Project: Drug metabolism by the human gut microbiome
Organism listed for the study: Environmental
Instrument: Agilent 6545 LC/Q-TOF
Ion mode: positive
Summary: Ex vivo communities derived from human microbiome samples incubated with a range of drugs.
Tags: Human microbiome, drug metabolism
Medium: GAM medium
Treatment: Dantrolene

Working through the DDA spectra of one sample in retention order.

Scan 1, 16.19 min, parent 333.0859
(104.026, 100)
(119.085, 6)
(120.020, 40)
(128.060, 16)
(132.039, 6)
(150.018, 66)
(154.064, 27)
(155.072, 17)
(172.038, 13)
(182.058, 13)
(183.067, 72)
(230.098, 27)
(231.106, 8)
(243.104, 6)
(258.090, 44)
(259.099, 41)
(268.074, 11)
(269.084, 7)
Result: Likely formula C19H12N2O4 ([M+H]+, ion C19H13N2O4+). Estimated probability 0.93.
Possible structures for C19H12N2O4 [M+H]+ (probability): (4-nitrophenyl)-phenoxazin-10-ylmethanone, O=C(c1ccc([N+](=O)[O-])cc1)N1c2ccccc2Oc2ccccc21, p=0.43; 3-[[5-(4-nitrophenyl)furan-2-yl]methylidene]-1H-indol-2-one, O=C1Nc2ccccc2C1=Cc1ccc(-c2ccc([N+](=O)[O-])cc2)o1, p=0.06; something else, p=0.51
Annotated peaks: 150.018: C7H4NO3+; 154.064: C11H8N+; 172.038: C10H6NO2+; 182.058: C12H8NO+; 258.090: C18H12NO+

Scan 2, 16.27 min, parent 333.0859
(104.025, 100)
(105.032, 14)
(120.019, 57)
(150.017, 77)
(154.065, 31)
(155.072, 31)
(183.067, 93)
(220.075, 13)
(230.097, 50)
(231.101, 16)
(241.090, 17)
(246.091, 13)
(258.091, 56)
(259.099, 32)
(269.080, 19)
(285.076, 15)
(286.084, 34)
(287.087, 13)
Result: Likely formula C19H12N2O4 ([M+H]+, ion C19H13N2O4+). Estimated probability 0.92.
Possible structures for C19H12N2O4 [M+H]+ (probability): (4-nitrophenyl)-phenoxazin-10-ylmethanone, O=C(c1ccc([N+](=O)[O-])cc1)N1c2ccccc2Oc2ccccc21, p=0.43; 3-[[5-(4-nitrophenyl)furan-2-yl]methylidene]-1H-indol-2-one, O=C1Nc2ccccc2C1=Cc1ccc(-c2ccc([N+](=O)[O-])cc2)o1, p=0.06; something else, p=0.51
Annotated peaks: 105.032: C7H5O+; 150.017: C7H4NO3+; 154.065: C11H8N+; 220.075: C15H10NO+; 230.097: C17H12N+; 246.091: C17H12NO+; 258.091: C18H12NO+

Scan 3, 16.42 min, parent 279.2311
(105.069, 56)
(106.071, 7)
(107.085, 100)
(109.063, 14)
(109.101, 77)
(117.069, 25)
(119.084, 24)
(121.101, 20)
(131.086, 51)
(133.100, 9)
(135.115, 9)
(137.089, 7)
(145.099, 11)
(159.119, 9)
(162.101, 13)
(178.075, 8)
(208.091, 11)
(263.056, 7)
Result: The ion is C18H31O2+. Estimated probability 1.00.
Annotated peaks: 105.069: C8H9+; 107.085: C8H11+; 109.063: C7H9O+; 109.101: C8H13+; 117.069: C9H9+; 119.084: C9H11+; 121.101: C9H13+; 131.086: C10H11+; 133.100: C10H13+; 145.099: C11H13+

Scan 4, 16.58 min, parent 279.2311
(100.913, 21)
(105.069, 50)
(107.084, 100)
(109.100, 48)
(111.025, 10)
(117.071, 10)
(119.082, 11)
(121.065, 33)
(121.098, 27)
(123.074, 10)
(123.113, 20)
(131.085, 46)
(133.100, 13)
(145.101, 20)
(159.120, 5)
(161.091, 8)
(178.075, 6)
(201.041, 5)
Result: The ion is C18H31O2+. Estimated probability 1.00.
Annotated peaks: 105.069: C8H9+; 107.084: C8H11+; 109.100: C8H13+; 121.065: C8H9O+; 131.085: C10H11+; 133.100: C10H13+; 145.101: C11H13+

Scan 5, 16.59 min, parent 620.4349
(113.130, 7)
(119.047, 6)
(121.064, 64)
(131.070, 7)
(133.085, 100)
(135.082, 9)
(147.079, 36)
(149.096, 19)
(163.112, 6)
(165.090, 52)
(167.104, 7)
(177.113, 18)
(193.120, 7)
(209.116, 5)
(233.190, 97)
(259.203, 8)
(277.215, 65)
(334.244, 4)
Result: Likely formula C32H58O10 ([M+NH4]+, ion C32H62NO10+). Class: Benzene and substituted derivatives. Estimated probability 0.96.
Possible structures for C32H58O10 [M+NH4]+ (probability): Igepal CA, CC(C)(C)CC(C)(C)c1ccc(OCCOCCOCCOCCOCCOCCOCCOCCOCCO)cc1, p=0.44; CCCCCCCCc1ccc(OCCOCCOCCOCCOCCOCCOCCOCCOCCO)cc1, p=0.14; something else, p=0.42
Annotated peaks: 121.064: C8H9O+; 131.070: C6H11O3+; 133.085: C6H13O3+; 147.079: C10H11O+; 149.096: C10H13O+; 163.112: C11H15O+; 165.090: C10H13O2+; 177.113: C8H17O4+; 193.120: C12H17O2+; 209.116: C12H17O3+; 233.190: C16H25O+; 259.203: C18H27O+; 277.215: C18H29O2+

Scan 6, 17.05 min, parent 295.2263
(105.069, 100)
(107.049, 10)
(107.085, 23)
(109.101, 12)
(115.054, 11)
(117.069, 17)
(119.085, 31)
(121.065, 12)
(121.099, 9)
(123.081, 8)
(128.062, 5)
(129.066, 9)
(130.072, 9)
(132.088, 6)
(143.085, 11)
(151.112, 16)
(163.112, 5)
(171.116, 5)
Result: Likely formula C18H30O3 ([M+H]+, ion C18H31O3+). Estimated probability 0.96.
Annotated peaks: 105.069: C8H9+; 107.049: C7H7O+; 107.085: C8H11+; 109.101: C8H13+; 115.054: C9H7+; 117.069: C9H9+; 119.085: C9H11+; 121.065: C8H9O+; 121.099: C9H13+; 123.081: C8H11O+; 143.085: C11H11+; 151.112: C10H15O+

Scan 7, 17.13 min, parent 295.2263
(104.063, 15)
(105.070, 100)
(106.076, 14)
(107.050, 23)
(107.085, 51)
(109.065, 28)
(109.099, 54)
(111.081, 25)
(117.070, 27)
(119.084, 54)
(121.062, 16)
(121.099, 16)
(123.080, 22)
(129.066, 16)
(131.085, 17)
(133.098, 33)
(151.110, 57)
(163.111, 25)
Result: Likely formula C18H30O3 ([M+H]+, ion C18H31O3+). Estimated probability 0.96.
Annotated peaks: 105.070: C8H9+; 107.050: C7H7O+; 107.085: C8H11+; 109.065: C7H9O+; 109.099: C8H13+; 111.081: C7H11O+; 117.070: C9H9+; 119.084: C9H11+; 123.080: C8H11O+; 131.085: C10H11+; 151.110: C10H15O+; 163.111: C11H15O+

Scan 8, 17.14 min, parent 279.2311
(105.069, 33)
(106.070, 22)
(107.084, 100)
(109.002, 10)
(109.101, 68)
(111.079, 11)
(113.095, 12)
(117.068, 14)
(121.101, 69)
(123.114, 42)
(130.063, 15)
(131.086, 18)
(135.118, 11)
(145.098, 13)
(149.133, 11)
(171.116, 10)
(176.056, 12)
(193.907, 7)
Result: The ion is C18H31O2+. Estimated probability 1.00.
Annotated peaks: 105.069: C8H9+; 107.084: C8H11+; 109.101: C8H13+; 111.079: C7H11O+; 113.095: C7H13O+; 121.101: C9H13+; 131.086: C10H11+; 149.133: C11H17+

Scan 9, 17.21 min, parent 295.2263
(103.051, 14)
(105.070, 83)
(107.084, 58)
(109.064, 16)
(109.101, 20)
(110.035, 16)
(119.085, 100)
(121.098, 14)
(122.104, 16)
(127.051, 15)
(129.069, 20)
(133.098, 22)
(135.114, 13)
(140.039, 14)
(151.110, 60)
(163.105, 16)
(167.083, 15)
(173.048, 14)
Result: Likely formula C18H30O3 ([M+H]+, ion C18H31O3+). Estimated probability 0.93.
Annotated peaks: 105.070: C8H9+; 107.084: C8H11+; 109.064: C7H9O+; 109.101: C8H13+; 119.085: C9H11+; 129.069: C10H9+; 151.110: C10H15O+

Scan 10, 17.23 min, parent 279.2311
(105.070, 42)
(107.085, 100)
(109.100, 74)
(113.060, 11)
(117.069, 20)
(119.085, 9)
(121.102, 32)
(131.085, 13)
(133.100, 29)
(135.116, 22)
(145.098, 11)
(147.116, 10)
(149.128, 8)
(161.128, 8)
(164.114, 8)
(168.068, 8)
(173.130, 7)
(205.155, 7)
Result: The ion is C18H31O2+. Estimated probability 1.00.
Annotated peaks: 105.070: C8H9+; 107.085: C8H11+; 109.100: C8H13+; 113.060: C6H9O2+; 117.069: C9H9+; 119.085: C9H11+; 121.102: C9H13+; 131.085: C10H11+; 133.100: C10H13+; 135.116: C10H15+; 147.116: C11H15+

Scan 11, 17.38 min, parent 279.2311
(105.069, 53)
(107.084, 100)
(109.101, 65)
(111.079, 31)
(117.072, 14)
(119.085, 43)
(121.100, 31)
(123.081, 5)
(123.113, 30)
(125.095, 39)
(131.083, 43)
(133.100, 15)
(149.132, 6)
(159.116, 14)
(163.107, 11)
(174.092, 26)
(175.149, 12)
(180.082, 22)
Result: The ion is C18H31O2+. Estimated probability 1.00.
Annotated peaks: 105.069: C8H9+; 107.084: C8H11+; 109.101: C8H13+; 111.079: C7H11O+; 119.085: C9H11+; 121.100: C9H13+; 125.095: C8H13O+; 133.100: C10H13+; 149.132: C11H17+; 175.149: C13H19+

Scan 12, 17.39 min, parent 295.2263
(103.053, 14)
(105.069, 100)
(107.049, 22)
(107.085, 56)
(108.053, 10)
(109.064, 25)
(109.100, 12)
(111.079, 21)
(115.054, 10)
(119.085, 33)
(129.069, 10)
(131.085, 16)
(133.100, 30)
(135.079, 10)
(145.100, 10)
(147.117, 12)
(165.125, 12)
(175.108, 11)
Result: The ion is C18H31O3+. Estimated probability 1.00.
Annotated peaks: 103.053: C8H7+; 105.069: C8H9+; 107.049: C7H7O+; 107.085: C8H11+; 109.064: C7H9O+; 109.100: C8H13+; 111.079: C7H11O+; 115.054: C9H7+; 119.085: C9H11+; 129.069: C10H9+; 131.085: C10H11+; 133.100: C10H13+; 135.079: C9H11O+; 145.100: C11H13+; 147.117: C11H15+; 165.125: C11H17O+

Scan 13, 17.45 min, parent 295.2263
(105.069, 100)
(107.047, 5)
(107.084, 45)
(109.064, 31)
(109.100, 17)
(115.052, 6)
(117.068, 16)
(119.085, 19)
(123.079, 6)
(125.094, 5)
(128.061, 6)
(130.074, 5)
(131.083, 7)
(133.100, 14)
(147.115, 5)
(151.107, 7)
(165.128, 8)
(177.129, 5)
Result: The ion is C18H31O3+. Estimated probability 1.00.
Annotated peaks: 105.069: C8H9+; 107.047: C7H7O+; 107.084: C8H11+; 109.064: C7H9O+; 109.100: C8H13+; 117.068: C9H9+; 119.085: C9H11+; 123.079: C8H11O+; 125.094: C8H13O+; 131.083: C10H11+; 133.100: C10H13+; 147.115: C11H15+; 165.128: C11H17O+

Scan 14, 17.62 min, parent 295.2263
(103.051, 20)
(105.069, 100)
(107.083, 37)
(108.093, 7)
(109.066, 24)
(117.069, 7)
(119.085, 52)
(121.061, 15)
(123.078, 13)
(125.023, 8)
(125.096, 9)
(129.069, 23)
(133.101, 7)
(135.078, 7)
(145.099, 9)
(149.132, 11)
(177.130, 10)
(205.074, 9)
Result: Likely formula C18H30O3 ([M+H]+, ion C18H31O3+). Estimated probability 0.93.
Annotated peaks: 105.069: C8H9+; 109.066: C7H9O+; 117.069: C9H9+; 119.085: C9H11+; 125.023: C6H5O3+; 125.096: C8H13O+; 129.069: C10H9+; 133.101: C10H13+; 149.132: C11H17+

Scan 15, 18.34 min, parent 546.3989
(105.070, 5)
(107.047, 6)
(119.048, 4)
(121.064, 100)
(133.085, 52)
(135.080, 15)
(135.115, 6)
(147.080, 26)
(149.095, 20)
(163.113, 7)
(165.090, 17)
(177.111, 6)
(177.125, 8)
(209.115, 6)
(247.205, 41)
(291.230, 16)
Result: Likely formula C29H52O8 ([M+NH4]+, ion C29H56NO8+). Estimated probability 0.93.
Possible structures for C29H52O8 [M+NH4]+ (probability): CCCCCCCCCc1ccc(OCCOCCOCCOCCOCCOCCOCCO)cc1, p=0.21; CCCCCCC(C)(C)c1ccc(OCCOCCOCCOCCOCCOCCOCCO)cc1, p=0.17; something else, p=0.62
Annotated peaks: 105.070: C8H9+; 119.048: C8H7O+; 121.064: C8H9O+; 135.080: C9H11O+; 135.115: C10H15+; 147.080: C10H11O+; 149.095: C10H13O+; 165.090: C10H13O2+; 177.125: C12H17O+; 209.115: C12H17O3+; 247.205: C17H27O+; 291.230: C19H31O2+

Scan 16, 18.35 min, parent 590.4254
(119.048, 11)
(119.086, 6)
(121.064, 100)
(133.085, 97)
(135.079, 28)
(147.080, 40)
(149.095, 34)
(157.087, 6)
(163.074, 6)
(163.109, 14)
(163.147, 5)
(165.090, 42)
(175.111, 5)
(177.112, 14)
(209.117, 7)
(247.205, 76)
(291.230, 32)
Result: Likely formula C31H56O9 ([M+NH4]+, ion C31H60NO9+). Estimated probability 0.94.
Possible structures for C31H56O9 [M+NH4]+ (probability): CCCCCCCCCc1ccc(OCCOCCOCCOCCOCCOCCOCCOCCO)cc1, p=0.48; CCC(C)CCC(CC)c1ccc(OCCOCCOCCOCCOCCOCCOCCOCCO)cc1, p=0.04; CCCCCCC(C)(C)c1ccc(OCCOCCOCCOCCOCCOCCOCCOCCO)cc1, p=0.04; CCCCC(CCCC)c1ccc(OCCOCCOCCOCCOCCOCCOCCOCCO)cc1, p=0.03; something else, p=0.41
Annotated peaks: 119.048: C8H7O+; 119.086: C9H11+; 121.064: C8H9O+; 135.079: C9H11O+; 147.080: C10H11O+; 149.095: C10H13O+; 163.074: C10H11O2+; 163.147: C12H19+; 165.090: C10H13O2+; 175.111: C12H15O+; 209.117: C12H17O3+; 247.205: C17H27O+; 291.230: C19H31O2+

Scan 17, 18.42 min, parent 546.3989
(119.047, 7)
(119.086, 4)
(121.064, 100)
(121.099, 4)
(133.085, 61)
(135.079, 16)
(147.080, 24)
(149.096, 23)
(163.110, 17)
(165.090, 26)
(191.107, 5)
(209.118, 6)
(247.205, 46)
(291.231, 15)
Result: Likely formula C29H52O8 ([M+NH4]+, ion C29H56NO8+). Estimated probability 0.93.
Possible structures for C29H52O8 [M+NH4]+ (probability): CCCCCCCCCc1ccc(OCCOCCOCCOCCOCCOCCOCCO)cc1, p=0.20; CCCCCCC(C)(C)c1ccc(OCCOCCOCCOCCOCCOCCOCCO)cc1, p=0.17; something else, p=0.63
Annotated peaks: 119.047: C8H7O+; 119.086: C9H11+; 121.064: C8H9O+; 121.099: C9H13+; 135.079: C9H11O+; 147.080: C10H11O+; 149.096: C10H13O+; 163.110: C11H15O+; 165.090: C10H13O2+; 247.205: C17H27O+; 291.231: C19H31O2+

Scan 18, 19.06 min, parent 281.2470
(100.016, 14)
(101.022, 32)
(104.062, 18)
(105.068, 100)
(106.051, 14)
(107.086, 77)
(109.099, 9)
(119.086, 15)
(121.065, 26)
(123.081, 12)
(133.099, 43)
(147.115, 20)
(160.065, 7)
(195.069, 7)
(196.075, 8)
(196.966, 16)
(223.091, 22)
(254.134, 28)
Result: The ion is C18H33O2+. Estimated probability 0.94.
Annotated peaks: 105.068: C8H9+; 107.086: C8H11+; 119.086: C9H11+; 121.065: C8H9O+; 123.081: C8H11O+; 133.099: C10H13+; 147.115: C11H15+

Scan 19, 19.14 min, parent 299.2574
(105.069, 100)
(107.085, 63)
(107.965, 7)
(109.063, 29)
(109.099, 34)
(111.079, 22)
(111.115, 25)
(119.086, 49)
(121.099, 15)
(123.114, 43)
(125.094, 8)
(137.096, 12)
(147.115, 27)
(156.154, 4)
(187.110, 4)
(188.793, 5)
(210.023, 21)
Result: Likely formula C18H34O3 ([M+H]+, ion C18H35O3+). Class: Fatty Acyls. Estimated probability 0.91.
Possible structures for C18H34O3 [M+H]+ (probability): FA 18:1+1O, CCCCCCCCC1OC1CCCCCCCC(=O)O, p=0.34; something else, p=0.66
Annotated peaks: 105.069: C8H9+; 107.085: C8H11+; 109.063: C7H9O+; 111.079: C7H11O+; 111.115: C8H15+; 119.086: C9H11+; 137.096: C9H13O+; 147.115: C11H15+

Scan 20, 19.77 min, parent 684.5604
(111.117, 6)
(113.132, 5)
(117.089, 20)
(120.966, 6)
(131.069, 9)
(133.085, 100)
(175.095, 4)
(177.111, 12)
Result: Likely formula C36H74O10 ([M+NH4]+, ion C36H78NO10+). Class: Organooxygen compounds. Estimated probability 0.91.
Possible structures for C36H74O10 [M+NH4]+ (probability): CCCCCCCCCCCCCCCCCCOCCOCCOCCOCCOCCOCCOCCOCCOCCO, p=0.53; something else, p=0.47
Annotated peaks: 111.117: C8H15+; 113.132: C8H17+; 117.089: C6H13O2+; 131.069: C6H11O3+; 175.095: C8H15O4+
